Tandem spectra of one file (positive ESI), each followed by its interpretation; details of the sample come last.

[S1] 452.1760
**large [over 10%]** 85.0290 [C4H5O2+]	97.0288 [C5H5O2+]	109.0287 [C6H5O2+]	115.0392 [C5H7O3+]	127.0390 [C6H7O3+]	133.0495 [C5H9O4+]	141.0546 [C7H9O3+]	145.0514	177.0549 [C10H9O3+]	237.0758 [C12H13O5+]
**small [up to 10%]** 87.0453	120.0823	132.0669	142.0598	150.0780	153.0565	165.0546 [C9H9O3+]	207.0680	219.0684	267.0905	322.1343	447.3559
-> Likely formula C18H26O12 ([M+NH4]+, ion C18H30NO12+). (p = 0.97). Observed at 0.6 min.

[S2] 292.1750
**large [over 10%]** 111.0443 [C6H7O2+]	155.0701 [C8H11O3+]	173.0808 [C8H13O4+]	174.0842	292.1756 [C13H26NO6+ precursor]
**small [up to 10%]** 100.1123 [C6H14N+]	101.0601 [C5H9O2+]	120.1021	129.0547	160.0604 [C6H10NO4+]	213.0127
-> Composition C13H26NO6+; not identified further. (p = 0.99). Observed at 0.6 min.

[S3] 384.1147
**large [over 10%]** 252.0726 [C9H10N5O4+ (*n1cnc2c(NC(CC(=O)O)C(=O)O)ncnc21)]	253.0753	384.1160 [C14H18N5O8+ precursor]
**small [up to 10%]** 136.0620 [C5H6N5+ protonated adenine]	162.0774 [C7H8N5+]	188.0597	192.0544	206.0669	234.0622 [C9H8N5O3+]	252.0479	261.1349	305.1629
-> [M+H]+, C14H17N5O8, O=C(O)CC(Nc1ncnc2c1ncn2C1OC(CO)C(O)C1O)C(=O)O, S-N6-succinyladenosine [level 2]. Compound class: Purine nucleosides. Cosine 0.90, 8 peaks. Observed at 0.8 min.

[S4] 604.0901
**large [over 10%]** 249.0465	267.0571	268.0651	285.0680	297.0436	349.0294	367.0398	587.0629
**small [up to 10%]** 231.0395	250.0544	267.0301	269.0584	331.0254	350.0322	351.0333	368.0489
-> Not annotated. Observed at 0.9 min.

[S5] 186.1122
**large [over 10%]** 81.0704 [C6H9+]	83.0860 [C6H11+]	95.0860 [C7H11+ (loss of C2H5NO3)]	97.0652 [C6H9O+ (loss of C3H7NO2)]	99.0808 [C6H11O+ (loss of C3H5NO2)]	109.0651 [C7H9O+ (loss of C2H7NO2)]	123.0806 [C8H11O+ (loss of CH5NO2)]	127.0754 [C7H11O2+ (loss of C2H5NO)]	141.0546 [C7H9O3+ (loss of C2H7N)]	141.0909 [C8H13O2+ (loss of CH3NO)]	151.0753 [C9H11O2+ (loss of H2O + NH3)]	168.1017 [C9H14NO2+ (loss of H2O)]	169.0858 [C9H13O3+ (loss of NH3)]	171.1127	186.1124 [C9H16NO3+ precursor]
**small [up to 10%]** 79.0548 [C6H7+]	95.0496 [C6H7O+ (loss of C3H9NO2)]	111.0443 [C6H7O2+ (loss of C3H9NO)]	113.0599 [C6H9O2+ (loss of C3H7NO)]	126.0913 [C7H12NO+ (loss of C2H4O2)]	139.0752 [C8H11O2+ (loss of CH5NO)]	140.0702 [C7H10NO2+ (loss of C2H6O)]
-> Composition C9H16NO3+; not identified further. (p = 0.98). Observed at 0.9 min.

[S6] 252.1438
**large [over 10%]** 87.0446 [C4H7O2+]	88.0398 [C3H6NO2+]	89.0602 [C4H9O2+]	102.0553 [C4H8NO2+]	103.0393 [C4H7O3+]	133.0861	252.1478
**small [up to 10%]** 97.0661	103.0599	107.0706 [C4H11O3+]	119.0718	121.0414	121.0875	131.0719	138.0566	147.0670	163.0964 [C7H15O4+ (loss of C3H7NO2)]	191.0942	217.0134	235.0268	235.1181 [C10H19O6+ (loss of NH3)]
-> Composition C10H22NO6+; not identified further. Class: Carboxylic acids and derivatives. (p = 1.00). Observed at 0.9 min.

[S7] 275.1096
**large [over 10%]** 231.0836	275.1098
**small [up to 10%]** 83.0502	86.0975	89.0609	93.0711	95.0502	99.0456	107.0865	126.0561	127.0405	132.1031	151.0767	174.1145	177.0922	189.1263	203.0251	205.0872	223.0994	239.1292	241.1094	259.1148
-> Unassigned. Observed at 0.9 min.

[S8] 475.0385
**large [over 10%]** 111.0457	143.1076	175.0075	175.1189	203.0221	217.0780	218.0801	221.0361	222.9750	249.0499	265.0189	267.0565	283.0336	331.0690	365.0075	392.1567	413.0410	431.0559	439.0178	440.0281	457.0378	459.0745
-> Not annotated. Observed at 0.9 min.

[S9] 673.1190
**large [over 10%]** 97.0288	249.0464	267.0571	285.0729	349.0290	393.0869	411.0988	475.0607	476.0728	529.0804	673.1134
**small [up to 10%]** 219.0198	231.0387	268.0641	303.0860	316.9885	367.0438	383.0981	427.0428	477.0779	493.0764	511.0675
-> Not annotated. Observed at 1.1 min.

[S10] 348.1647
**large [over 10%]** 85.0289 [C4H5O2+]	151.0753 [C9H11O2+]	152.0786
**small [up to 10%]** 97.0298	119.0493 [C8H7O+]	127.0390	145.0497 [C6H9O4+]	169.0860 [C9H13O3+]
-> C15H22O8, [M+NH4]+: Homovanillyl alcohol 4-O-glucoside or an isomer (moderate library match). COc1cc(CCO)ccc1OC1OC(CO)C(O)C(O)C1O. Belongs to Organic oxygen compounds > Organooxygen compounds. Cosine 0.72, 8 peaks. Observed at 1.1 min.

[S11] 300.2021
**large [over 10%]** 87.0446 [C4H7O2+]	89.0602 [C4H9O2+]	102.0917	123.1170 [C9H15+]	133.0859	177.1120	283.1748 [C12H27O7+ (loss of NH3)]
**small [up to 10%]** 81.0712	90.0643	99.0455	100.0761	102.0562	114.0930	127.0767	131.0714	134.0910	198.1511	219.1270	239.1521	284.1785
-> Composition C12H30NO7+; not identified further. Class: Organooxygen compounds. (p = 1.00). Observed at 1.2 min.

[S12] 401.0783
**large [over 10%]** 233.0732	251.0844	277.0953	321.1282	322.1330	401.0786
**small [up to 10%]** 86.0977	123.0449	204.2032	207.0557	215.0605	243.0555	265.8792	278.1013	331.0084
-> No annotation. Observed at 1.2 min.

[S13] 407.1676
**large [over 10%]** 89.0602 [C4H9O2+]	125.0000 [C2H6O4P+]	133.0859	169.0283	177.1145	407.1668 [C14H32O11P+ precursor]
**small [up to 10%]** 87.0450	90.0640	98.9855	120.0822	151.0403	167.0715	210.1151	213.0560	257.0805	303.0884
-> Likely formula C14H31O11P ([M+H]+, ion C14H32O11P+). Class: Organic phosphoric acids and derivatives. (p = 0.99). Observed at 1.3 min.
Candidates for C14H31O11P [M+H]+, with the chance of each: O=P(O)(O)OCCOCCOCCOCCOCCOCCOCCO (in silico) (0.20) | other (0.80)

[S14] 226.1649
**large [over 10%]** 89.0602 [C4H9O2+]	100.1125	103.0757 [C5H11O2+]	123.0806 [C8H11O+]	133.0859	147.1015 [C7H15O3+ (loss of C2H9NO2)]	155.0701	165.0910	181.0494	209.1382 [C9H21O5+ (loss of NH3)]	209.1645
**small [up to 10%]** 95.0495 [C6H7O+]	104.0790	109.0650 [C7H9O+]	114.0916	121.0860 [C5H13O3+]	140.0467	149.0961	151.0752	165.1119	209.0813	210.1416
-> Composition C9H24NO5+; not identified further. (p = 1.00). Observed at 1.4 min.

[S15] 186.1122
**large [over 10%]** 107.0859 [C8H11+ (loss of CH5NO3)]	109.0651 [C7H9O+ (loss of C2H7NO2)]	125.0962 [C8H13O+ (loss of CH3NO2)]	126.0996	186.1123 [C9H16NO3+ precursor]
**small [up to 10%]** 79.0547 [C6H7+]	81.0705 [C6H9+]	83.0497 [C5H7O+]	83.0862	85.0653 [C5H9O+]	95.0859 [C7H11+ (loss of C2H5NO3)]	99.0808	105.0702	108.0891	123.0806 [C8H11O+ (loss of CH5NO2)]	127.0754	149.0959	151.0755	158.1175 [C8H16NO2+ (loss of CO)]	163.9403	167.1066	170.1174
-> Composition C9H16NO3+; not identified further. (p = 0.96). Observed at 1.4 min.

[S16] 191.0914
**large [over 10%]** 83.0497 [C5H7O+]	101.0601 [C5H9O2+ (loss of C3H6O3)]	111.0443 [C6H7O2+ (loss of C2H8O3)]	129.0547 [C6H9O3+ (loss of C2H6O2)]	155.0701 [C8H11O3+ (loss of 2 H2O)]	173.0807 [C8H13O4+ (loss of H2O)]	174.0841
**small [up to 10%]** 102.0635	105.0703	105.9632	116.9663	118.0655	127.0755 [C7H11O2+ (loss of CH2O2 + H2O)]	133.0648	137.0598 [C8H9O2+ (loss of 3 H2O)]	139.9819	146.0602	147.0652 [C6H11O4+ (loss of C2H4O)]	156.0732	160.0500	162.0548	167.9766
-> Composition C8H15O5+; not identified further. (p = 1.00). Observed at 1.5 min.

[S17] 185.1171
**large [over 10%]** 79.0548 [C6H7+]	81.0704 [C6H9+]	83.0497 [C5H7O+]	85.0653 [C5H9O+]	93.0703 [C7H9+ (loss of C3H8O3)]	95.0860 [C7H11+ (loss of C3H6O3)]	97.0652 [C6H9O+ (loss of C4H8O2)]	97.1015	99.0808 [C6H11O+ (loss of C4H6O2)]	107.0858 [C8H11+ (loss of C2H6O3)]	109.0651 [C7H9O+ (loss of C3H8O2)]	111.0806 [C7H11O+ (loss of C3H6O2)]	121.1013	123.0806 [C8H11O+ (loss of C2H6O2)]	125.0598 [C7H9O2+ (loss of C3H8O)]	125.0962 [C8H13O+ (loss of C2H4O2)]	127.0755 [C7H11O2+ (loss of C3H6O)]	131.0855 [C10H11+ (loss of 3 H2O)]	149.0960 [C10H13O+ (loss of 2 H2O)]	153.0547	163.9404	167.1066 [C10H15O2+ (loss of H2O)]
-> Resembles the [M+H-H2O]+ spectrum of 3-hydroxy-4-decenoic acid (CCCCCC=CC(O)CC(=O)O, m/z 169.1223); the precursor differs by +O. That gives C10H17O3+. The scaffold is a hypothesis. Observed at 1.5 min.

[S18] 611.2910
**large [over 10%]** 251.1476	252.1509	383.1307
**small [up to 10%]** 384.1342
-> No annotation. Observed at 1.5 min.

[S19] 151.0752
**large [over 10%]** 95.0496 [C6H7O+ (loss of C3H4O)]	95.0859 [C7H11+ (loss of C2O2)]	105.0702 [C8H9+ (loss of CH2O2)]	123.0806 [C8H11O+ (loss of CO)]	124.0839	151.0754 [C9H11O2+ precursor]
**small [up to 10%]** 79.0548 [C6H7+ (loss of C3H4O2)]	81.0704 [C6H9+ (loss of C3H2O2)]	93.0703 [C7H9+ (loss of C2H2O2)]	107.0858 [C8H11+ (loss of CO2)]	109.0651 [C7H9O+ (loss of C2H2O)]	111.0443	111.0807	133.0646	135.0805
-> Composition C9H11O2+; not identified further. (p = 1.00). Observed at 1.6 min.

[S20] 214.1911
**large [over 10%]** 81.0704 [C6H9+]	95.0859 [C7H11+]	137.1324 [C10H17+ (loss of CH7N3O)]	197.1647 [C11H21N2O+ (loss of NH3)]	198.1680	214.1911 [C11H24N3O+ precursor]
**small [up to 10%]** 86.0605	95.0495 [C6H7O+]	97.0652	99.0445	109.0651	113.0599	123.1170	138.1358	139.0753	141.0545	153.0910	154.1590	168.1017	170.1537 [C10H20NO+ (loss of CH4N2)]	180.1381	181.0857
-> Likely formula C11H23N3O ([M+H]+, ion C11H24N3O+). (p = 0.90). Observed at 1.7 min.
Candidates for C11H23N3O [M+H]+, with the chance of each: (5-amino-1,3,3-trimethylcyclohexyl)methylurea, CC1(C)CC(N)CC(C)(CNC(N)=O)C1 (0.23) | [3-(aminomethyl)-3,5,5-trimethylcyclohexyl]urea, CC1(C)CC(NC(N)=O)CC(C)(CN)C1 (0.04) | other (0.73)

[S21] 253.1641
**large [over 10%]** 89.0602 [C4H9O2+]	133.0859
**small [up to 10%]** 87.0445 [C4H7O2+]	90.0635	95.0496	99.0444	103.0757 [C5H11O2+]	107.0706 [C4H11O3+]	109.0654	125.0599	136.0757	147.1016 [C7H15O3+]	151.0965 [C6H15O4+]	177.1118 [C8H17O4+ (loss of C3H8O2)]	195.1254	208.1001	253.1646 [C11H25O6+ precursor]
-> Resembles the [M+H]+ spectrum of Tetraethyleneglycol monobutyl ether (CCCCOCCOCCOCCOCCO, m/z 251.1853); the precursor differs by +O -CH2. That gives C11H24O6 ([M+H]+). The scaffold is a hypothesis. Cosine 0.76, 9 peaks. Observed at 1.7 min.

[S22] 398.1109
**large [over 10%]** 182.1174 [C10H16NO2+]	184.0732 [C9H12O4+•]	200.1280 [C10H18NO3+]	201.1313
**small [up to 10%]** 117.0184	183.1207
-> The ion is best explained as C14H24NO10S+. Observed at 1.8 min.

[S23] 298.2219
**large [over 10%]** 81.0340 [C5H5O+]	89.0602 [C4H9O2+]	103.0757 [C5H11O2+]	133.0860	147.1015 [C7H15O3+]	177.1119	197.0807	253.1643 [C11H25O6+ (loss of C2H7N)]	254.1678	263.0910	283.1751	298.2220 [C13H32NO6+ precursor]
**small [up to 10%]** 87.0446 [C4H7O2+]	103.0394 [C4H7O3+]	182.0574	194.0576	195.1229 [C8H19O5+]	206.0574	221.0808	235.0959	251.0912	281.1016
-> Likely formula C13H28O6 ([M+NH4]+, ion C13H32NO6+). (p = 0.91). Observed at 1.8 min.

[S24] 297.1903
**large [over 10%]** 87.0445 [C4H7O2+]	89.0602 [C4H9O2+]	103.0757 [C5H11O2+]	133.0859	147.1014 [C7H15O3+]
**small [up to 10%]** 90.0634	104.0790	134.0894	177.1120 [C8H17O4+]	297.1915 [C13H29O7+ precursor]
-> Composition C13H29O7+; not identified further. Class: Organooxygen compounds. (p = 1.00). Observed at 2.0 min.

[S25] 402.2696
**large [over 10%]** 89.0602 [C4H9O2+]	133.0859	177.1120 [C8H17O4+]	385.2429 [C17H37O9+ (loss of NH3)]
**small [up to 10%]** 87.0445 [C4H7O2+]	90.0634	103.0756	131.0702	134.0893	147.1015 [C7H15O3+]	191.1275	195.1225	239.1486 [C10H23O6+]	283.1748 [C12H27O7+]	327.2004	386.2476
-> Likely formula C17H36O9 ([M+NH4]+, ion C17H40NO9+). Class: Organooxygen compounds. (p = 0.99). Observed at 2.2 min.
Candidates for C17H36O9 [M+NH4]+, with the chance of each: COCCOCCOCCOCCOCCOCCOCCOCCO (0.10) | CC(O)COCCOCCOCCOCCOCCOCCOCCO (0.04) | OCCCOCCOCCOCCOCCOCCOCCOCCO (in silico) (0.03) | other (0.83)

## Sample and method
Listed for the study as a whole: Homo sapiens, environmental samples
Mass spectrometer: Orbitrap (Q-Exactive)
Study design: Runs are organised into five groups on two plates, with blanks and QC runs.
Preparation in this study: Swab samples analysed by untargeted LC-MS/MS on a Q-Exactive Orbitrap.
Sample: material: swab
